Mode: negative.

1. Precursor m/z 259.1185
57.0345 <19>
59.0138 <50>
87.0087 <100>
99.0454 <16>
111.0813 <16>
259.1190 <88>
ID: Ion formula C12H19O6-; adduct and structure open. (p = 1.00). Elutes at 10.8 min. CE 30.
Annotated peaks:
57.0345 = C3H5O-
59.0138 = C2H3O2-
87.0087 = C3H3O3-
99.0454 = C5H7O2-
111.0813 = C7H11O-
259.1190 = C12H19O6- (precursor)

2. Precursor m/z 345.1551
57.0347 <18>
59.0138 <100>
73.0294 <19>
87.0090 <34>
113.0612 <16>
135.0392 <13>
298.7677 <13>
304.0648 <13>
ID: Ion formula C16H25O8-; adduct and structure open. (p = 0.97). Elutes at 10.8 min. CE 30.
Annotated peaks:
57.0347 = C3H5O-
59.0138 = C2H3O2-
73.0294 = C3H5O2-
87.0090 = C3H3O3-
113.0612 = C6H9O2-

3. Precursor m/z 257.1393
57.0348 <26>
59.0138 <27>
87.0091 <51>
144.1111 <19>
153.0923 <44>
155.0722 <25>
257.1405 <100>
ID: Ion formula C13H21O5-; adduct and structure open. (p = 0.97). Elutes at 10.8 min. CE 30.
Annotated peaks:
57.0348 = C3H5O-
59.0138 = C2H3O2-
87.0091 = C3H3O3-
153.0923 = C9H13O2-
155.0722 = C8H11O3-
257.1405 = C13H21O5- (precursor)

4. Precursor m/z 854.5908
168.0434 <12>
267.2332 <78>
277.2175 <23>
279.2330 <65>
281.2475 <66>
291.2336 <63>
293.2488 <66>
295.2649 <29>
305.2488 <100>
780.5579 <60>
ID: PC 37:4, C45H82NO8P, [M+CH3COO]-; phosphatidylcholine by its class-specific fragments. Elutes at 10.8 min. CE 30.
Annotated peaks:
168.0434 = C4H11NO4P-
267.2332 = C17H31O2-
277.2175 = C18H29O2-
279.2330 = C18H31O2-
291.2336 = C19H31O2-
293.2488 = C19H33O2-
295.2649 = C19H35O2-
305.2488 = C20H33O2-

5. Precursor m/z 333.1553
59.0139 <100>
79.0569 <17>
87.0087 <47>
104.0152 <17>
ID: Ion formula C15H25O8-; adduct and structure open. (p = 0.92). Elutes at 10.8 min. CE 30.
Annotated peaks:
59.0139 = C2H3O2-
87.0087 = C3H3O3-

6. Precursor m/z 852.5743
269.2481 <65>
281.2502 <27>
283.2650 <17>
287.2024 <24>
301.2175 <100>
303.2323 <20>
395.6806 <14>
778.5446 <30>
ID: C47H83NO10P-; most likely C45H80NO8P as [M+CH3COO]-. No structure assigned. Class: Glycerophospholipids. (p = 0.96). Elutes at 10.8 min. CE 30.
Annotated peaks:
269.2481 = C17H33O2-
283.2650 = C18H35O2-
287.2024 = C19H27O2-
301.2175 = C20H29O2-
303.2323 = C20H31O2-

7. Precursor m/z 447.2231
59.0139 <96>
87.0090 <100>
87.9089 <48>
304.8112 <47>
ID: Ion formula C21H35O10-; adduct and structure open. (p = 0.95). Elutes at 10.8 min. CE 30.
Annotated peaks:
59.0139 = C2H3O2-
87.0090 = C3H3O3-

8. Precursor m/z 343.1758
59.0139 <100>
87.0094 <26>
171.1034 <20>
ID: Ion formula C17H27O7-; adduct and structure open. (p = 0.99). Elutes at 10.8 min. CE 30.
Annotated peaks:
59.0139 = C2H3O2-
87.0094 = C3H3O3-
171.1034 = C9H15O3-

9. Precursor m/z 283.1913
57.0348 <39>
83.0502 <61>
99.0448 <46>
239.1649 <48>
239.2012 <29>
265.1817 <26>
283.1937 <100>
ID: Ion formula C16H27O4-; adduct and structure open. (p = 0.94). Elutes at 10.8 min. CE 30.
Annotated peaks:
57.0348 = C3H5O-
83.0502 = C5H7O-
99.0448 = C5H7O2-
239.1649 = C14H23O3-
239.2012 = C15H27O2-
265.1817 = C16H25O3-
283.1937 = C16H27O4- (precursor)

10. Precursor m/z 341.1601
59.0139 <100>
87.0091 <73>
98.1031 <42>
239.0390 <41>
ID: Ion formula C17H25O7-; adduct and structure open. (p = 0.98). Elutes at 10.8 min. CE 30.
Annotated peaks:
59.0139 = C2H3O2-
87.0091 = C3H3O3-

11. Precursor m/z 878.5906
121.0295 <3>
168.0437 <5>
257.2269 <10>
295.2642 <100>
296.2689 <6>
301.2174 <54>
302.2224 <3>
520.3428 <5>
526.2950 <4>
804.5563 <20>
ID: Fragments are those of a phosphatidylcholine. Mass fits PC 19:1_20:5, C47H82NO8P, as [M+CH3COO]-. Chain lengths come from the fragments; sn-positions and double-bond positions are open. Elutes at 10.8 min. CE 30.
Annotated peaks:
168.0437 = C4H11NO4P-
257.2269 = C19H29-
295.2642 = C19H35O2-
301.2174 = C20H29O2-
804.5563 = C46H79NO8P-

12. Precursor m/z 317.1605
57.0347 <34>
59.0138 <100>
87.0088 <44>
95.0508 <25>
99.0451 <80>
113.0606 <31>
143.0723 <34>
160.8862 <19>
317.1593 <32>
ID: Ion formula C15H25O7-; adduct and structure open. (p = 0.92). Elutes at 10.8 min. CE 30.
Annotated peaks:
57.0347 = C3H5O-
59.0138 = C2H3O2-
87.0088 = C3H3O3-
95.0508 = C6H7O-
99.0451 = C5H7O2-
113.0606 = C6H9O2-
143.0723 = C7H11O3-
317.1593 = C15H25O7- (precursor)

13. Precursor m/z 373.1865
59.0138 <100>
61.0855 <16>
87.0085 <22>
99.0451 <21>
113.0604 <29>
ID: Ion formula C18H29O8-; adduct and structure open. (p = 0.91). Elutes at 10.8 min. CE 30.
Annotated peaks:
59.0138 = C2H3O2-
87.0085 = C3H3O3-
99.0451 = C5H7O2-
113.0604 = C6H9O2-

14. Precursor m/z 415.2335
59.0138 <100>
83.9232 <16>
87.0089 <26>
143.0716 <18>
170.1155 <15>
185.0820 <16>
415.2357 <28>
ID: Ion formula C21H35O8-; adduct and structure open. (p = 0.98). Elutes at 10.8 min. CE 30.
Annotated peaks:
59.0138 = C2H3O2-
87.0089 = C3H3O3-
143.0716 = C7H11O3-
185.0820 = C9H13O4-
415.2357 = C21H35O8- (precursor)

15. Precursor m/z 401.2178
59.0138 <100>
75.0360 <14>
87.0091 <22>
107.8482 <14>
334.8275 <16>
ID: Ion formula C20H33O8-; adduct and structure open. (p = 0.96). Elutes at 10.8 min. CE 30.
Annotated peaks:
59.0138 = C2H3O2-
87.0091 = C3H3O3-

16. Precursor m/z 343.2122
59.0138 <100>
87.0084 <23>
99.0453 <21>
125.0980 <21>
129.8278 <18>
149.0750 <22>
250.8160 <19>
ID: Ion formula C18H31O6-; adduct and structure open. (p = 1.00). Elutes at 10.8 min. CE 30.
Annotated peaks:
59.0138 = C2H3O2-
87.0084 = C3H3O3-
99.0453 = C5H7O2-
125.0980 = C8H13O-

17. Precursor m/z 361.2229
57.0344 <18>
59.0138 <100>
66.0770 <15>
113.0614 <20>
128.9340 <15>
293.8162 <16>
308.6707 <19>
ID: Ion formula C18H33O7-; adduct and structure open. (p = 0.99). Elutes at 10.8 min. CE 30.
Annotated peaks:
57.0344 = C3H5O-
59.0138 = C2H3O2-
113.0614 = C6H9O2-

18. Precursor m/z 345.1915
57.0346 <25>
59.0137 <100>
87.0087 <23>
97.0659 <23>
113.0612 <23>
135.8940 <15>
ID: Ion formula C17H29O7-; adduct and structure open. (p = 0.98). Elutes at 10.8 min. CE 30.
Annotated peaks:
57.0346 = C3H5O-
59.0137 = C2H3O2-
87.0087 = C3H3O3-
97.0659 = C6H9O-
113.0612 = C6H9O2-

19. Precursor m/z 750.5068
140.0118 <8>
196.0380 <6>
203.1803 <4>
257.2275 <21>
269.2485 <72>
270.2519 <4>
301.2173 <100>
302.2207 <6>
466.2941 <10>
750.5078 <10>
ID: [M-H]- of PE 17:0_20:5, C42H74NO8P (rule-based lipid annotation). Elutes at 10.8 min. CE 30.
Annotated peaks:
140.0118 = C2H7NO4P-
196.0380 = C5H11NO5P-
203.1803 = C15H23-
257.2275 = C19H29-
269.2485 = C17H33O2-
301.2173 = C20H29O2-
466.2941 = C22H45NO7P-
750.5078 = C42H73NO8P- (precursor)

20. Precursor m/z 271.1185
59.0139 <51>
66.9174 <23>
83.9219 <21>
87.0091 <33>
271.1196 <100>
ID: Ion formula C13H19O6-; adduct and structure open. (p = 0.91). Elutes at 10.8 min. CE 30.
Annotated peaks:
59.0139 = C2H3O2-
87.0091 = C3H3O3-
271.1196 = C13H19O6- (precursor)

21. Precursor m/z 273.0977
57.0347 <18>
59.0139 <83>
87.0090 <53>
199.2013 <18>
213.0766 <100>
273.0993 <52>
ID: Ion formula C12H17O7-; adduct and structure open. (p = 0.99). Elutes at 10.8 min. CE 30.
Annotated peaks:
57.0347 = C3H5O-
59.0139 = C2H3O2-
87.0090 = C3H3O3-
213.0766 = C10H13O5-
273.0993 = C12H17O7- (precursor)

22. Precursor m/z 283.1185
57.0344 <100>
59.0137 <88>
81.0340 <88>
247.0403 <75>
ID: Ion formula C14H19O6-; adduct and structure open. (p = 0.96). Elutes at 10.8 min. CE 30.
Annotated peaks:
57.0344 = C3H5O-
59.0137 = C2H3O2-
81.0340 = C5H5O-

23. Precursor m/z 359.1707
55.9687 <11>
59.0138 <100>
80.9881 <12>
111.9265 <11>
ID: Ion formula C17H27O8-; adduct and structure open. (p = 0.94). Elutes at 10.8 min. CE 30.
Annotated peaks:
59.0138 = C2H3O2-

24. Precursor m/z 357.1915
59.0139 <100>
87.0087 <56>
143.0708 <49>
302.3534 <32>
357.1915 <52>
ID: Ion formula C18H29O7-; adduct and structure open. (p = 0.95). Elutes at 10.8 min. CE 30.
Annotated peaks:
59.0139 = C2H3O2-
87.0087 = C3H3O3-
143.0708 = C7H11O3-
357.1915 = C18H29O7- (precursor)

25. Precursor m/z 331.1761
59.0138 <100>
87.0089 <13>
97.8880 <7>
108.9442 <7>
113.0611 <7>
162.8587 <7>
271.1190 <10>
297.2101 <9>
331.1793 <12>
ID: Ion formula C16H27O7-; adduct and structure open. (p = 0.98). Elutes at 10.8 min. CE 30.
Annotated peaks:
59.0138 = C2H3O2-
87.0089 = C3H3O3-
113.0611 = C6H9O2-
271.1190 = C13H19O6-
331.1793 = C16H27O7- (precursor)

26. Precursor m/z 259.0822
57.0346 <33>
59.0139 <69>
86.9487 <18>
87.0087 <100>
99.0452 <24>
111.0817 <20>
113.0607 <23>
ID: Ion formula C11H15O7-; adduct and structure open. (p = 0.99). Elutes at 10.9 min. CE 30.
Annotated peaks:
57.0346 = C3H5O-
59.0139 = C2H3O2-
87.0087 = C3H3O3-
99.0452 = C5H7O2-
111.0817 = C7H11O-
113.0607 = C6H9O2-

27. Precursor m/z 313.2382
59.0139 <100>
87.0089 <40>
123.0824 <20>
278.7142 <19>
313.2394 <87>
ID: Ion formula C18H33O4-; adduct and structure open. (p = 0.97). Elutes at 10.9 min. CE 30.
Annotated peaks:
59.0139 = C2H3O2-
87.0089 = C3H3O3-
123.0824 = C8H11O-
313.2394 = C18H33O4- (precursor)

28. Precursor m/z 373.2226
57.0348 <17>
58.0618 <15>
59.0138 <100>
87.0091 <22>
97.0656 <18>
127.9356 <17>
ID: Ion formula C19H33O7-; adduct and structure open. (p = 0.97). Elutes at 10.9 min. CE 30.
Annotated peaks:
57.0348 = C3H5O-
59.0138 = C2H3O2-
87.0091 = C3H3O3-
97.0656 = C6H9O-

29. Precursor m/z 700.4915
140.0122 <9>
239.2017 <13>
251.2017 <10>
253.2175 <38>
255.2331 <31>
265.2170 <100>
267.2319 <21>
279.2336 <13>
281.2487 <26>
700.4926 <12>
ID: Lipid: PE 33:2 (C38H72NO8P, [M-H]-). Sum composition; the individual chains are not resolved. Elutes at 10.9 min. CE 30.
Annotated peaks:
140.0122 = C2H7NO4P-
239.2017 = C15H27O2-
251.2017 = C16H27O2-
253.2175 = C16H29O2-
255.2331 = C16H31O2-
265.2170 = C17H29O2-
279.2336 = C18H31O2-
281.2487 = C18H33O2-
700.4926 = C38H71NO8P- (precursor)

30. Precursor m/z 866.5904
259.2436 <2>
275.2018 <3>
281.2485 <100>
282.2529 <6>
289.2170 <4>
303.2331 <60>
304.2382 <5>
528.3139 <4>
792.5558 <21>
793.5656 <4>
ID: phosphatidylcholine; PC 18:1_20:4; C46H82NO8P; [M+CH3COO]-. Double-bond positions are not determined. Elutes at 10.9 min. CE 30.
Annotated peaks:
281.2485 = C18H33O2-
303.2331 = C20H31O2-
792.5558 = C45H79NO8P-

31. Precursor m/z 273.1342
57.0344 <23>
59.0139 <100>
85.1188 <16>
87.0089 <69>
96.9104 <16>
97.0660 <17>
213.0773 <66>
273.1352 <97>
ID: Ion formula C13H21O6-; adduct and structure open. (p = 1.00). Elutes at 10.9 min. CE 30.
Annotated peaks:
57.0344 = C3H5O-
59.0139 = C2H3O2-
87.0089 = C3H3O3-
97.0660 = C6H9O-
213.0773 = C10H13O5-
273.1352 = C13H21O6- (precursor)

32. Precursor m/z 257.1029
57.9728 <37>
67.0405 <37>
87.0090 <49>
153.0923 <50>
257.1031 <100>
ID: Ion formula C12H17O6-; adduct and structure open. (p = 0.93). Elutes at 10.9 min. CE 30.
Annotated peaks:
87.0090 = C3H3O3-
153.0923 = C9H13O2-
257.1031 = C12H17O6- (precursor)

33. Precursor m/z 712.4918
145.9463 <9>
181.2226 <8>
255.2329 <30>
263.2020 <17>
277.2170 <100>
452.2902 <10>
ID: C39H71NO8P-; most likely C39H72NO8P as [M-H]-. No structure assigned. Class: Glycerophospholipids. (p = 0.95). Elutes at 10.9 min. CE 30.
Annotated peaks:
255.2329 = C16H31O2-
263.2020 = C17H27O2-
277.2170 = C18H29O2-

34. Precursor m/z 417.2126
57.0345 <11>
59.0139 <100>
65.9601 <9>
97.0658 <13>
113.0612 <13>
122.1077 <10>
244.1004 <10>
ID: Ion formula C20H33O9-; adduct and structure open. (p = 0.97). Elutes at 10.9 min. CE 30.
Annotated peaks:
57.0345 = C3H5O-
59.0139 = C2H3O2-
97.0658 = C6H9O-
113.0612 = C6H9O2-

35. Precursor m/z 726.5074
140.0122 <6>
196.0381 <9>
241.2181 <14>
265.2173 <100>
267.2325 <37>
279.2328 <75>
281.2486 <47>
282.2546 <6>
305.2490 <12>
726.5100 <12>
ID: Lipid: PE 35:3 (C40H74NO8P, [M-H]-). Elutes at 10.9 min. CE 30.
Annotated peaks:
140.0122 = C2H7NO4P-
196.0381 = C5H11NO5P-
241.2181 = C15H29O2-
265.2173 = C17H29O2-
267.2325 = C17H31O2-
279.2328 = C18H31O2-
281.2486 = C18H33O2-
305.2490 = C20H33O2-
726.5100 = C40H73NO8P- (precursor)

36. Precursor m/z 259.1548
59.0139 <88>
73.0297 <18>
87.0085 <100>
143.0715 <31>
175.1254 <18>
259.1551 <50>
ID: Ion formula C13H23O5-; adduct and structure open. (p = 1.00). Elutes at 10.9 min. CE 30.
Annotated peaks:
59.0139 = C2H3O2-
73.0297 = C3H5O2-
87.0085 = C3H3O3-
143.0715 = C7H11O3-
259.1551 = C13H23O5- (precursor)

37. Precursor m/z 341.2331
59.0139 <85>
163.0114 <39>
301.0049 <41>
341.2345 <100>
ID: Ion formula C19H33O5-; adduct and structure open. (p = 0.92). Elutes at 10.9 min. CE 30.
Annotated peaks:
59.0139 = C2H3O2-
341.2345 = C19H33O5- (precursor)

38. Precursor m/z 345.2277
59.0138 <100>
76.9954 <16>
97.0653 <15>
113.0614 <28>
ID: Ion formula C18H33O6-; adduct and structure open. (p = 0.97). Elutes at 10.9 min. CE 30.
Annotated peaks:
59.0138 = C2H3O2-
97.0653 = C6H9O-
113.0614 = C6H9O2-

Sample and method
Mass spectrometer: Thermo Orbitrap ID-X Tribrid
Sample: run type: pooled QC; method: negative mode lipidomics, C18; material: Worms; chromatography: Reversed phase; Thermo Accucore Vanquish C18+ UHPLC (100 x 2.1mm, 1.5um)
Project: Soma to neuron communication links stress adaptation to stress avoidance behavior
